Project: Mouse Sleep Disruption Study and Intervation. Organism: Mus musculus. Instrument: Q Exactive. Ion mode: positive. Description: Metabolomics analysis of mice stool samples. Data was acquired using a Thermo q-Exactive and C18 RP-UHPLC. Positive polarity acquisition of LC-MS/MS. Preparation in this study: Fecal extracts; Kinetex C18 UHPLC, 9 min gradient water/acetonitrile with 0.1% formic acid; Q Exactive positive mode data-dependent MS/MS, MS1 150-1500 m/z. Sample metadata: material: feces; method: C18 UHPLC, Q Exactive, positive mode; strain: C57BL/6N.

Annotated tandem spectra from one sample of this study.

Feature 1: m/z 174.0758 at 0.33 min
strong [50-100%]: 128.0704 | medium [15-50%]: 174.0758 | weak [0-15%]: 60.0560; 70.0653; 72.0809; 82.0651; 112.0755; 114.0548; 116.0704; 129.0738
Ion C7H12NO4+, likely [M+H]+ of C7H11NO4; structure open. Likely class: Carboxylic acids and derivatives. Estimated probability 0.97.
Peaks:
  70.0653 = C4H8N+
  72.0809 = C4H10N+
  82.0651 = C5H8N+ (loss of C2H4O4)
  112.0755 = C6H10NO+ (loss of CH2O3)
  114.0548 = C5H8NO2+ (loss of C2H4O2)
  116.0704 = C5H10NO2+ (loss of C2H2O2)
  128.0704 = C6H10NO2+ (loss of CH2O2)
  174.0758 = C7H12NO4+ (precursor)
Chance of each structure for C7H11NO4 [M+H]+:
  2,6-Piperidinedicarboxylic acid, O=C(O)C1CCCC(C(=O)O)N1 0.14
  other 0.86

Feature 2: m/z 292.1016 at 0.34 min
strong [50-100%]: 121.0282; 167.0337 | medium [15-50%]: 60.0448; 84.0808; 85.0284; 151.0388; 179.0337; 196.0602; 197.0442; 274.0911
Composition C11H18NO8+; not identified further. Estimated probability 1.00.
Peaks:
  60.0448 = C2H6NO+
  84.0808 = C5H10N+
  85.0284 = C4H5O2+
  121.0282 = C7H5O2+
  151.0388 = C8H7O3+
  167.0337 = C8H7O4+
  179.0337 = C9H7O4+
  196.0602 = C9H10NO4+ (loss of C2H8O4)
  197.0442 = C9H9O5+ (loss of C2H9NO3)
  274.0911 = C11H16NO7+ (loss of H2O)

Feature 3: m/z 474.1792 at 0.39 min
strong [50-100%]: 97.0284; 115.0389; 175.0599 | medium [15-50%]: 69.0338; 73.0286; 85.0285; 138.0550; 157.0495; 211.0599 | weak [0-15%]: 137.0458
Ion C17H32NO14+, likely [M+NH4]+ of C17H28O14; structure open. Estimated probability 0.95.
Peaks:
  69.0338 = C4H5O+
  73.0286 = C3H5O2+
  85.0285 = C4H5O2+
  97.0284 = C5H5O2+
  115.0389 = C5H7O3+
  157.0495 = C7H9O4+
  175.0599 = C7H11O5+
  211.0599 = C10H11O5+

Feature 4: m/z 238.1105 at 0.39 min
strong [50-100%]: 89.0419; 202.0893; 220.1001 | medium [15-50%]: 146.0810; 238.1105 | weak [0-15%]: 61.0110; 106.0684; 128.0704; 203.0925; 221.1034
Ion C9H20NO4S+, likely [M+H]+ of C9H19NO4S; structure open. Likely class: Organooxygen compounds. Estimated probability 0.96.
Peaks:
  61.0110 = C2H5S+
  89.0419 = C4H9S+
  106.0684 = C4H12NS+
  128.0704 = C6H10NO2+
  146.0810 = C6H12NO3+ (loss of C3H8OS)
  202.0893 = C9H16NO2S+ (loss of 2 H2O)
  220.1001 = C9H18NO3S+ (loss of H2O)
  238.1105 = C9H20NO4S+ (precursor)
Chance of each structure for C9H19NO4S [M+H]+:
  CSCCCNCC(=O)C(O)C(O)CO (in silico) 0.19
  other 0.81

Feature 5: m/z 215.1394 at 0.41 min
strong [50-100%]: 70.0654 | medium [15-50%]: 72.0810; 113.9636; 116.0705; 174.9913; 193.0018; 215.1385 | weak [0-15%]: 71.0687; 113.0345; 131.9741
Ion C10H19N2O3+, likely [M+H]+ of C10H18N2O3; structure open. Likely class: Carboxylic acids and derivatives. Estimated probability 0.94.
Peaks:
  70.0654 = C4H8N+
  72.0810 = C4H10N+
  113.0345 = C4H5N2O2+
  116.0705 = C5H10NO2+ (loss of C5H9NO)
  215.1385 = C10H19N2O3+ (precursor)

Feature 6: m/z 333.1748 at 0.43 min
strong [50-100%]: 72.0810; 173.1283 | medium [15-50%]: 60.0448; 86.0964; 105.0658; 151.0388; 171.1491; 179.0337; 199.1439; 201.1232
Ion C13H25N4O6+, likely [M+H]+ of C13H24N4O6; structure open. Estimated probability 0.96.
Peaks:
  60.0448 = C2H6NO+
  72.0810 = C4H10N+
  86.0964 = C5H12N+
  105.0658 = C3H9N2O2+
  151.0388 = C8H7O3+
  171.1491 = C9H19N2O+
  173.1283 = C8H17N2O2+
  179.0337 = C9H7O4+
  199.1439 = C10H19N2O2+
  201.1232 = C9H17N2O3+

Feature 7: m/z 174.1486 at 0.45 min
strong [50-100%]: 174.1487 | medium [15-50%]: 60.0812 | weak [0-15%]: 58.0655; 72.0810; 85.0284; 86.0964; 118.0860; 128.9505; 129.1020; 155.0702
Composition C9H20NO2+; not identified further. Estimated probability 1.00.
Peaks:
  58.0655 = C3H8N+
  60.0812 = C3H10N+
  72.0810 = C4H10N+
  85.0284 = C4H5O2+ (loss of C5H15N)
  86.0964 = C5H12N+ (loss of C4H8O2)
  118.0860 = C5H12NO2+ (loss of C4H8)
  174.1487 = C9H20NO2+ (precursor)

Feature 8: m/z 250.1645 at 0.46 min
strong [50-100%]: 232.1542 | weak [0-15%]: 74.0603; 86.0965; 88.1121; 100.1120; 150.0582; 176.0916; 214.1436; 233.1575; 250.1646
Level 3: related to *NC(C=O)C(O)C(O)C(O)CO with * = one 10:1 alkyl chain, with -C5H8 (-68.0626 Da). That gives C11H23NO5 ([M+H]+). The scaffold is a hypothesis.
Peaks:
  74.0603 = C3H8NO+
  86.0965 = C5H12N+
  88.1121 = C5H14N+
  100.1120 = C6H14N+
  176.0916 = C7H14NO4+ (loss of C4H10O)
  214.1436 = C11H20NO3+ (loss of 2 H2O)
  232.1542 = C11H22NO4+ (loss of H2O)
  250.1646 = C11H24NO5+ (precursor)

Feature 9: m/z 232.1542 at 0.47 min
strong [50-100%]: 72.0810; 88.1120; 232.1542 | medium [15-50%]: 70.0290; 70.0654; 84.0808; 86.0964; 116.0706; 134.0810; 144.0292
Composition C11H22NO4+; not identified further. Likely class: Carboxylic acids and derivatives. Estimated probability 0.99.
Peaks:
  70.0290 = C3H4NO+
  70.0654 = C4H8N+
  72.0810 = C4H10N+
  84.0808 = C5H10N+
  86.0964 = C5H12N+
  88.1120 = C5H14N+
  116.0706 = C5H10NO2+
  134.0810 = C5H12NO3+ (loss of C6H10O)
  232.1542 = C11H22NO4+ (precursor)

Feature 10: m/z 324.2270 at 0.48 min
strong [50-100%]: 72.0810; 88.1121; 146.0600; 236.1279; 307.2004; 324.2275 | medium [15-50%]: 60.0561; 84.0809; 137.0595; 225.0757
Ion C17H30N3O3+, likely [M+H]+ of C17H29N3O3; structure open. Estimated probability 0.92.
Peaks:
  72.0810 = C4H10N+
  84.0809 = C5H10N+
  88.1121 = C5H14N+
  137.0595 = C8H9O2+
  146.0600 = C9H8NO+
  236.1279 = C13H18NO3+ (loss of C4H12N2)
  307.2004 = C17H27N2O3+ (loss of NH3)
  324.2275 = C17H30N3O3+ (precursor)
Chance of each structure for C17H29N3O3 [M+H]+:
  COc1cc(CCC(=O)NCCCCNCCCN)ccc1O (in silico) 0.08
  COc1cc(CCC(=O)NCCCNCCCCN)ccc1O (in silico) 0.06
  COc1ccc(CCC(=O)NCCCNCCCCN)cc1O (in silico) 0.03
  other 0.83

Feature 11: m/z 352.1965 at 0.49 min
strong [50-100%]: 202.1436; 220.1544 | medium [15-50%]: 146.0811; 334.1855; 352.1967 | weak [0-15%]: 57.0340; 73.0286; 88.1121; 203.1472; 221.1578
Ion C15H30NO8+, likely [M+H]+ of C15H29NO8; structure open. Estimated probability 0.96.
Peaks:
  57.0340 = C3H5O+
  73.0286 = C3H5O2+
  88.1121 = C5H14N+
  146.0811 = C6H12NO3+
  202.1436 = C10H20NO3+
  220.1544 = C10H22NO4+
  334.1855 = C15H28NO7+ (loss of H2O)
  352.1967 = C15H30NO8+ (precursor)

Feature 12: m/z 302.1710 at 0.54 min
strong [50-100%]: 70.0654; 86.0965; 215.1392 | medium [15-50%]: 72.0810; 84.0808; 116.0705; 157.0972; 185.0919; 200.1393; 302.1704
Ion C13H24N3O5+, likely [M+H]+ of C13H23N3O5; structure open. Likely class: Carboxylic acids and derivatives. Estimated probability 0.95.
Peaks:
  70.0654 = C4H8N+
  72.0810 = C4H10N+
  84.0808 = C5H10N+
  86.0965 = C5H12N+
  116.0705 = C5H10NO2+
  157.0972 = C7H13N2O2+
  185.0919 = C8H13N2O3+
  200.1393 = C9H18N3O2+
  215.1392 = C10H19N2O3+ (loss of C3H5NO2)
  302.1704 = C13H24N3O5+ (precursor)
Chance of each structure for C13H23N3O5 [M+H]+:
  Ser-Pro-Val, CC(C)C(NC(=O)C1CCCN1C(=O)C(N)CO)C(=O)O 0.15
  Ser-Val-Pro, CC(C)C(NC(=O)C(N)CO)C(=O)N1CCCC1C(=O)O 0.10
  Pro-Ser-Val, CC(C)C(NC(=O)C(CO)NC(=O)C1CCCN1)C(=O)O 0.07
  other 0.68

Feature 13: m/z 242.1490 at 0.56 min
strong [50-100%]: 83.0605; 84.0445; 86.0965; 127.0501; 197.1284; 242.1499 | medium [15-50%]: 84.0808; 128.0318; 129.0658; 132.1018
Composition C11H20N3O3+; not identified further. Likely class: Carboxylic acids and derivatives. Estimated probability 0.92.
Peaks:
  83.0605 = C4H7N2+
  84.0445 = C4H6NO+
  84.0808 = C5H10N+
  86.0965 = C5H12N+
  127.0501 = C5H7N2O2+
  129.0658 = C5H9N2O2+
  132.1018 = C6H14NO2+
  197.1284 = C10H17N2O2+ (loss of CH3NO)
  242.1499 = C11H20N3O3+ (precursor)
Chance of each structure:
  CCC(C)C(NC(=O)C1CCC(N)=N1)C(=O)O as [M+H]+ (in silico) 0.15
  Gln-Ile, CCC(C)C(NC(=O)C(N)CCC(N)=O)C(=O)O as [M+H-H2O]+ 0.08
  CC(C)CC1NC(=O)C(CCC(N)=O)NC1=O as [M+H]+ 0.05
  other 0.72

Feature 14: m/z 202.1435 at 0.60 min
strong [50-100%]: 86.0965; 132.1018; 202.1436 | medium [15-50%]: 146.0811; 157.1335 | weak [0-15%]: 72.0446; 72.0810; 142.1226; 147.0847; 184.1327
Ion C10H20NO3+, likely [M+H]+ of C10H19NO3; structure open. Likely class: Carboxylic acids and derivatives. Estimated probability 0.93.
Peaks:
  72.0810 = C4H10N+
  86.0965 = C5H12N+
  132.1018 = C6H14NO2+ (loss of C4H6O)
  142.1226 = C8H16NO+ (loss of C2H4O2)
  146.0811 = C6H12NO3+ (loss of C4H8)
  202.1436 = C10H20NO3+ (precursor)
Chance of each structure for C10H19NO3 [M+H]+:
  3-methyl-2-(2-methylpropanoylamino)pentanoic acid, CCC(C)C(NC(=O)C(C)C)C(=O)O 0.11
  CC(=O)CCNC(CC(C)C)C(=O)O (in silico) 0.09
  C4:0 N-Acyl Leucine, CCCC(=O)NC(CC(C)C)C(=O)O 0.08
  N-butyryl-isoleucine, CCCC(=O)NC(C(=O)O)C(C)CC 0.04
  other 0.68

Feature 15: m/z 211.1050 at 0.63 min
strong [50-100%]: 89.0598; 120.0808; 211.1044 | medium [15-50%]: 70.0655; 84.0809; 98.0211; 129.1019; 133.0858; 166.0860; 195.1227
Ion C8H16N2NaO3+, likely [M+Na]+ of C8H16N2O3; structure open. Likely class: Carboxylic acids and derivatives. Estimated probability 0.91.
Peaks:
  70.0655 = C4H8N+
  84.0809 = C5H10N+
  89.0598 = C4H9O2+
  98.0211 = C2H5NNaO2+
  120.0808 = C8H10N+ (loss of H6NNaO3)
  129.1019 = C6H13N2O+ (loss of C2H3NaO2)
  133.0858 = C6H13O3+ (loss of C2H3N2Na)
  211.1044 = C8H16N2NaO3+ (precursor)

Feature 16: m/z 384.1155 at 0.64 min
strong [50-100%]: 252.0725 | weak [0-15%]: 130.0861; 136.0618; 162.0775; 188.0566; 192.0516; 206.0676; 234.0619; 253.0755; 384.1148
Neutral formula C14H17N5O8 ([M+H]+); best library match S-N6-succinyladenosine, SMILES O=C(O)CC(Nc1ncnc2c1ncn2C1OC(CO)C(O)C1O)C(=O)O. Class: Nucleosides, nucleotides, and analogues > Purine nucleosides.
Peaks:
  136.0618 = C5H6N5+ protonated adenine
  162.0775 = C7H8N5+
  188.0566 = C8H6N5O+
  192.0516 = C7H6N5O2+
  206.0676 = C8H8N5O2+
  252.0725 = C9H10N5O4+
  384.1148 = C14H18N5O8+ (precursor)

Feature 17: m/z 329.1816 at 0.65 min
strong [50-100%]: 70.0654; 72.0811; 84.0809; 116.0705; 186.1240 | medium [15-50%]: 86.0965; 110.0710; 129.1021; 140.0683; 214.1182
Ion C14H25N4O5+, likely [M+H]+ of C14H24N4O5; structure open. Estimated probability 0.96.
Peaks:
  70.0654 = C4H8N+
  72.0811 = C4H10N+
  84.0809 = C5H10N+
  86.0965 = C5H12N+
  110.0710 = C5H8N3+
  116.0705 = C5H10NO2+
  129.1021 = C6H13N2O+
  140.0683 = C5H8N4O+•
  186.1240 = C8H16N3O2+
  214.1182 = C9H16N3O3+
Chance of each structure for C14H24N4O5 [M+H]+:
  Asn-Val-Pro, CC(C)C(NC(=O)C(N)CC(N)=O)C(=O)N1CCCC1C(=O)O 0.48
  other 0.52

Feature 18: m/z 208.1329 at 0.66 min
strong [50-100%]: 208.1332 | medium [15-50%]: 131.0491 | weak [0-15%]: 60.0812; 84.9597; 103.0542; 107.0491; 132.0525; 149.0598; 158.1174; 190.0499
Composition C12H18NO2+; not identified further. Estimated probability 1.00.
Peaks:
  60.0812 = C3H10N+
  103.0542 = C8H7+
  107.0491 = C7H7O+
  131.0491 = C9H7O+ (loss of C3H11NO)
  149.0598 = C9H9O2+ (loss of C3H9N)
  158.1174 = C8H16NO2+ (loss of C4H2)
  208.1332 = C12H18NO2+ (precursor)

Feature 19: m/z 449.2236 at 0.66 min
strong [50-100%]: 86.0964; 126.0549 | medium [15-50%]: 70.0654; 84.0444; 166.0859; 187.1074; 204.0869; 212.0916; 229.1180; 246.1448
Ion C18H33N4O9+, likely [M+H]+ of C18H32N4O9; structure open. Estimated probability 0.95.
Peaks:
  70.0654 = C4H8N+
  84.0444 = C4H6NO+
  86.0964 = C5H12N+
  126.0549 = C6H8NO2+
  166.0859 = C9H12NO2+
  187.1074 = C8H15N2O3+
  204.0869 = C8H14NO5+
  212.0916 = C10H14NO4+
  229.1180 = C10H17N2O4+
  246.1448 = C10H20N3O4+
Chance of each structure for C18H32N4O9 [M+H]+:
  CC(=O)NC1C(NC(=O)CC(N)C(=O)NC(CC(C)C)C(=O)O)OC(CO)C(O)C1O (in silico) 0.10
  CCC(C)C(NC(=O)C(N)CC(=O)NC1OC(CO)C(O)C(O)C1NC(C)=O)C(=O)O (in silico) 0.03
  other 0.87

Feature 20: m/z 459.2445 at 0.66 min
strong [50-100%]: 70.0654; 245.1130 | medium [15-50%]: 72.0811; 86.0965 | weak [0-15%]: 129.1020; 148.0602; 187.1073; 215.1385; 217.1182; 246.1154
Composition C20H35N4O8+; not identified further. Likely class: Polypeptides. Estimated probability 0.93.
Peaks:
  70.0654 = C4H8N+
  72.0811 = C4H10N+
  86.0965 = C5H12N+
  129.1020 = C6H13N2O+
  148.0602 = C5H10NO4+
  187.1073 = C8H15N2O3+
  215.1385 = C10H19N2O3+
  217.1182 = C9H17N2O4+
  245.1130 = C10H17N2O5+

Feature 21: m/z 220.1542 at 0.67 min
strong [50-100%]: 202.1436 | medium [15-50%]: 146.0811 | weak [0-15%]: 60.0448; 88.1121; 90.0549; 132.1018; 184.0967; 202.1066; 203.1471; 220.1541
Ion C10H22NO4+, likely [M+H]+ of C10H21NO4; structure open. Estimated probability 0.97.
Peaks:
  60.0448 = C2H6NO+
  90.0549 = C3H8NO2+
  146.0811 = C6H12NO3+ (loss of C4H10O)
  202.1436 = C10H20NO3+ (loss of H2O)
  220.1541 = C10H22NO4+ (precursor)

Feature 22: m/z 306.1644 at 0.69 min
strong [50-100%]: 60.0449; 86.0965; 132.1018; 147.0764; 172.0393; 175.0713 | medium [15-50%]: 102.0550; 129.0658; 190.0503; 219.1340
Ion C12H24N3O6+, likely [M+H]+ of C12H23N3O6; structure open. Likely class: Polypeptides. Estimated probability 0.95.
Peaks:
  60.0449 = C2H6NO+
  86.0965 = C5H12N+
  102.0550 = C4H8NO2+
  129.0658 = C5H9N2O2+
  132.1018 = C6H14NO2+
  147.0764 = C5H11N2O3+
  175.0713 = C6H11N2O4+
  219.1340 = C9H19N2O4+ (loss of C3H5NO2)
Chance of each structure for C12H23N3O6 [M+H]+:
  Ser-Ser-Leu, CC(C)CC(NC(=O)C(CO)NC(=O)C(N)CO)C(=O)O 0.49
  Ser-Ser-Ile, CCC(C)C(NC(=O)C(CO)NC(=O)C(N)CO)C(=O)O 0.10
  other 0.41

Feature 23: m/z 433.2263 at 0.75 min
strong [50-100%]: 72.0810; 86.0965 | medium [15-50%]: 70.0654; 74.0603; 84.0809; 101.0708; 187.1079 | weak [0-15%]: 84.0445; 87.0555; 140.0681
Ion C18H33N4O8+, likely [M+H]+ of C18H32N4O8; structure open. Estimated probability 0.94.
Peaks:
  70.0654 = C4H8N+
  72.0810 = C4H10N+
  74.0603 = C3H8NO+
  84.0445 = C4H6NO+
  84.0809 = C5H10N+
  86.0965 = C5H12N+
  87.0555 = C3H7N2O+
  101.0708 = C4H9N2O+
  140.0681 = C5H8N4O+•
  187.1079 = C8H15N2O3+

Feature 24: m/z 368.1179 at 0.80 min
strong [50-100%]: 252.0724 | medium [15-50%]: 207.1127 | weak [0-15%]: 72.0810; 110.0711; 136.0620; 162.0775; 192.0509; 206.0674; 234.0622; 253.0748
Ion C14H18N5O7+, likely [M+H]+ of C14H17N5O7; structure open. Likely class: Purine nucleosides. Estimated probability 0.97.
Peaks:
  72.0810 = C4H10N+
  110.0711 = C5H8N3+
  136.0620 = C5H6N5+
  162.0775 = C7H8N5+
  206.0674 = C8H8N5O2+
  207.1127 = C11H15N2O2+
  252.0724 = C9H10N5O4+
Chance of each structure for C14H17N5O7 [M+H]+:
  O=C(O)CC(Nc1ncnc2c1ncn2C1CC(O)C(CO)O1)C(=O)O (in silico) 0.21
  other 0.79

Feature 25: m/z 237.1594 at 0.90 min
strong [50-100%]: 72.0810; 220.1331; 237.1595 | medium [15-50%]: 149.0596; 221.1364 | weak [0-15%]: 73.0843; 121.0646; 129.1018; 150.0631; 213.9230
Ion C13H21N2O2+, likely [M+H]+ of C13H20N2O2; structure open. Likely class: Benzene and substituted derivatives. Estimated probability 0.97.
Peaks:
  72.0810 = C4H10N+
  121.0646 = C8H9O+
  149.0596 = C9H9O2+ (loss of C4H12N2)
  220.1331 = C13H18NO2+ (loss of NH3)
  237.1595 = C13H21N2O2+ (precursor)
Chance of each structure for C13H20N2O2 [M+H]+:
  N-(4-aminobutyl)-3-(2-hydroxyphenyl)propanamide, NCCCCNC(=O)CCc1ccccc1O 0.10
  N-(4-aminobutyl)-3-(4-hydroxyphenyl)propanimidic acid, NCCCCNC(=O)CCc1ccc(O)cc1 0.08
  NCCCCNC(=O)CCc1cccc(O)c1 (in silico) 0.03
  other 0.79

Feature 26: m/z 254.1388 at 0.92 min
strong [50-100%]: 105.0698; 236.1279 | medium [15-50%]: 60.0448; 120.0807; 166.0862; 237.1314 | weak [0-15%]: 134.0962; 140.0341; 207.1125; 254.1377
Ion C13H20NO4+, likely [M+H]+ of C13H19NO4; structure open. Estimated probability 0.96.
Peaks:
  60.0448 = C2H6NO+
  105.0698 = C8H9+
  120.0807 = C8H10N+
  134.0962 = C9H12N+
  140.0341 = C6H6NO3+
  166.0862 = C9H12NO2+ (loss of C4H8O2)
  236.1279 = C13H18NO3+ (loss of H2O)
  254.1377 = C13H20NO4+ (precursor)

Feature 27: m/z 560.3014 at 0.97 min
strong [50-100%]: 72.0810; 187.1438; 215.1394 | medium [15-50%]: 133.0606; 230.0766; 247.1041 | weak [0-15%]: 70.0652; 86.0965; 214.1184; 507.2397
Ion C23H42N7O9+, likely [M+H]+ of C23H41N7O9; structure open. Estimated probability 0.95.
Peaks:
  70.0652 = C4H8N+
  72.0810 = C4H10N+
  86.0965 = C5H12N+
  133.0606 = C4H9N2O3+
  187.1438 = C9H19N2O2+
  214.1184 = C9H16N3O3+
  215.1394 = C10H19N2O3+
  230.0766 = C8H12N3O5+
  247.1041 = C8H15N4O5+

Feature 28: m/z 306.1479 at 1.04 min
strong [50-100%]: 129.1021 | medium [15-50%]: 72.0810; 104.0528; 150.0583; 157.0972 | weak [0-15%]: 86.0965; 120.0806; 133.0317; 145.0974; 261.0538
Ion C12H24N3O4S+, likely [M+H]+ of C12H23N3O4S; structure open. Estimated probability 0.98.
Peaks:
  72.0810 = C4H10N+
  86.0965 = C5H12N+
  104.0528 = C4H10NS+
  120.0806 = C8H10N+
  129.1021 = C6H13N2O+
  133.0317 = C5H9O2S+
  145.0974 = C6H13N2O2+
  150.0583 = C5H12NO2S+
  157.0972 = C7H13N2O2+
Chance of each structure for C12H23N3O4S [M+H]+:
  Val-Gly-Met, CSCCC(NC(=O)CNC(=O)C(N)C(C)C)C(=O)O 0.23
  Gly-Val-Met, CSCCC(NC(=O)C(NC(=O)CN)C(C)C)C(=O)O 0.10
  other 0.67

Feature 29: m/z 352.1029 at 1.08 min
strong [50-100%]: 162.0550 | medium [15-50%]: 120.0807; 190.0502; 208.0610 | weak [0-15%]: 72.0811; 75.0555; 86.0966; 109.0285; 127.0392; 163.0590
Composition C16H18NO8+; not identified further. Estimated probability 0.99.
Peaks:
  72.0811 = C4H10N+
  86.0966 = C5H12N+
  109.0285 = C6H5O2+
  120.0807 = C8H10N+
  127.0392 = C6H7O3+
  162.0550 = C9H8NO2+
  190.0502 = C10H8NO3+
  208.0610 = C10H10NO4+

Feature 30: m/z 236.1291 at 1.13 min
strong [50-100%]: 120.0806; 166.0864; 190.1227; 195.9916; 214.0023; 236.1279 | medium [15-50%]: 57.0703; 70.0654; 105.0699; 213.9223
Ion C13H18NO3+, likely [M+H]+ of C13H17NO3; structure open. Likely class: Carboxylic acids and derivatives. Estimated probability 0.93.
Peaks:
  57.0703 = C4H9+
  70.0654 = C4H8N+
  105.0699 = C8H9+
  120.0806 = C8H10N+
  166.0864 = C9H12NO2+ (loss of C4H6O)
  190.1227 = C12H16NO+ (loss of CH2O2)
  236.1279 = C13H18NO3+ (precursor)
Chance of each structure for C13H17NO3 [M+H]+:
  2-(2-methylpropanoylamino)-3-phenylpropanoic acid, CC(C)C(=O)NC(Cc1ccccc1)C(=O)O 0.08
  CC(=O)C(C)NC(Cc1ccccc1)C(=O)O (in silico) 0.06
  Phe-C4:0, CCCC(=O)NC(Cc1ccccc1)C(=O)O 0.05
  other 0.81

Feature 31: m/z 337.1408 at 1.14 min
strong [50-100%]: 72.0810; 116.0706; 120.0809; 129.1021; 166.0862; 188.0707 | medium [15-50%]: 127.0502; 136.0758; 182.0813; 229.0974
Ion C16H21N2O6+, likely [M+H]+ of C16H20N2O6; structure open. Likely class: Carboxylic acids and derivatives. Estimated probability 0.93.
Peaks:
  72.0810 = C4H10N+
  116.0706 = C5H10NO2+
  120.0809 = C8H10N+
  127.0502 = C5H7N2O2+
  129.1021 = C6H13N2O+
  136.0758 = C8H10NO+
  166.0862 = C9H12NO2+
  182.0813 = C9H12NO3+
  188.0707 = C11H10NO2+
  229.0974 = C13H13N2O2+

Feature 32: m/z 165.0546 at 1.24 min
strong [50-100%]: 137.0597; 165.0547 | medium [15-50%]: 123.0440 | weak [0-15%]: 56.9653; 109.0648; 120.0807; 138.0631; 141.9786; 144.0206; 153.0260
Composition C9H9O3+; not identified further. Estimated probability 1.00.
Peaks:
  109.0648 = C7H9O+ (loss of C2O2)
  123.0440 = C7H7O2+ (loss of C2H2O)
  137.0597 = C8H9O2+ (loss of CO)
  165.0547 = C9H9O3+ (precursor)

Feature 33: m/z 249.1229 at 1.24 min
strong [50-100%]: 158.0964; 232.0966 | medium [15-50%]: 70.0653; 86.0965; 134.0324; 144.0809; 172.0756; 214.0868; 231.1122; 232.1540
Composition C13H17N2O3+; not identified further. Estimated probability 0.94.
Peaks:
  70.0653 = C4H8N+
  86.0965 = C5H12N+
  144.0809 = C10H10N+
  158.0964 = C11H12N+ (loss of C2H5NO3)
  172.0756 = C11H10NO+ (loss of C2H7NO2)
  214.0868 = C13H12NO2+ (loss of H2O + NH3)
  231.1122 = C13H15N2O2+ (loss of H2O)
  232.0966 = C13H14NO3+ (loss of NH3)
Chance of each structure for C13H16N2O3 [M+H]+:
  2-amino-3-[2-(2-hydroxyethyl)-1H-indol-3-yl]propanoic acid, NC(Cc1c(CCO)[nH]c2ccccc12)C(=O)O 0.20
  other 0.80

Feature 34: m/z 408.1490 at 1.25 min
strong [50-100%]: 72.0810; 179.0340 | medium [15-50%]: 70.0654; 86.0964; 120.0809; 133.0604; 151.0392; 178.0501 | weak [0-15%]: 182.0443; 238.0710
Ion C16H26NO11+, likely [M+H]+ of C16H25NO11; structure open. Likely class: Organooxygen compounds. Estimated probability 0.91.
Peaks:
  70.0654 = C4H8N+
  72.0810 = C4H10N+
  86.0964 = C5H12N+
  120.0809 = C8H10N+
  151.0392 = C8H7O3+
  178.0501 = C9H8NO3+
  179.0340 = C9H7O4+
  182.0443 = C8H8NO4+
Chance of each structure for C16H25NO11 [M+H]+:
  COC1(C(=O)O)CC(O)C(NC(C)=O)C(C(OC(C)=O)C(O)COC(C)=O)O1 (in silico) 0.06
  COC1(C(=O)O)CC(OC(C)=O)C(NC(C)=O)C(C(O)C(O)COC(C)=O)O1 0.03
  COC(COC(C)=O)C(OC(C)=O)C1OC(O)(C(=O)O)CC(O)C1NC(C)=O (in silico) 0.03
  other 0.88

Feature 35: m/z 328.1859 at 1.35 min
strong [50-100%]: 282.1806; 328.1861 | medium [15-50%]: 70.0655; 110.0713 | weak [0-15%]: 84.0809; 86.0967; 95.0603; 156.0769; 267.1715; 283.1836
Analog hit: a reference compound | CCCCCCCCC(=O)NC(Cc1c[nH]cn1)C(=O)O | [M+H]+ | delta +31.9898 | +O2. Formula C15H25N3O5, [M+H]+. Treat the relationship as a lead only.
Peaks:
  70.0655 = C4H8N+
  84.0809 = C5H10N+
  86.0967 = C5H12N+
  95.0603 = C5H7N2+
  110.0713 = C5H8N3+
  156.0769 = C6H10N3O2+
  267.1715 = C14H23N2O3+ (loss of CH3NO2)
  282.1806 = C14H24N3O3+ (loss of CH2O2)
  328.1861 = C15H26N3O5+ (precursor)

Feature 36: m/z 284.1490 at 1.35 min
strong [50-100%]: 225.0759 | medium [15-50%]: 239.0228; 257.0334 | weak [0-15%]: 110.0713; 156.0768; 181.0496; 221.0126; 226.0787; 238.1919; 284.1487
Ion C14H22NO5+, likely [M]+ of C14H22NO5; structure open. Estimated probability 0.93.
Peaks:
  181.0496 = C9H9O4+
  225.0759 = C11H13O5+ (loss of C3H9N)
  284.1487 = C14H22NO5+ (precursor)
Chance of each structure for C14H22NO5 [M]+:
  COc1cc(C(=O)OCC[N+](C)(C)C)cc(OC)c1O (in silico) 0.21
  other 0.79

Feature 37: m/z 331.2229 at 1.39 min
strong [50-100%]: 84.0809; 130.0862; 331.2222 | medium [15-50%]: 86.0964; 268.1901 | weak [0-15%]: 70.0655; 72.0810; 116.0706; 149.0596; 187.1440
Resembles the [M+H]+ spectrum of Lys-C8:0 (CCCCCCCC(=O)NC(CCCCN)C(=O)O, m/z 273.2173); the precursor differs by +C2H2O2. Likely C16H30N2O5, observed as [M+H]+. The formula is firmer than the structure.
Peaks:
  70.0655 = C4H8N+
  72.0810 = C4H10N+
  84.0809 = C5H10N+
  86.0964 = C5H12N+
  116.0706 = C5H10NO2+
  130.0862 = C6H12NO2+
  268.1901 = C15H26NO3+ (loss of CH5NO2)
  331.2222 = C16H31N2O5+ (precursor)

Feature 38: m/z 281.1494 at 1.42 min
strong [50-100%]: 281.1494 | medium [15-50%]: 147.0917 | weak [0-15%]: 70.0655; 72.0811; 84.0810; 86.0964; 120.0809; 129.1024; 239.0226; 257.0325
Composition C14H21N2O4+; not identified further. Estimated probability 0.95.
Peaks:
  70.0655 = C4H8N+
  72.0811 = C4H10N+
  84.0810 = C5H10N+
  86.0964 = C5H12N+
  120.0809 = C8H10N+
  129.1024 = C6H13N2O+
  147.0917 = C9H11N2+
  281.1494 = C14H21N2O4+ (precursor)
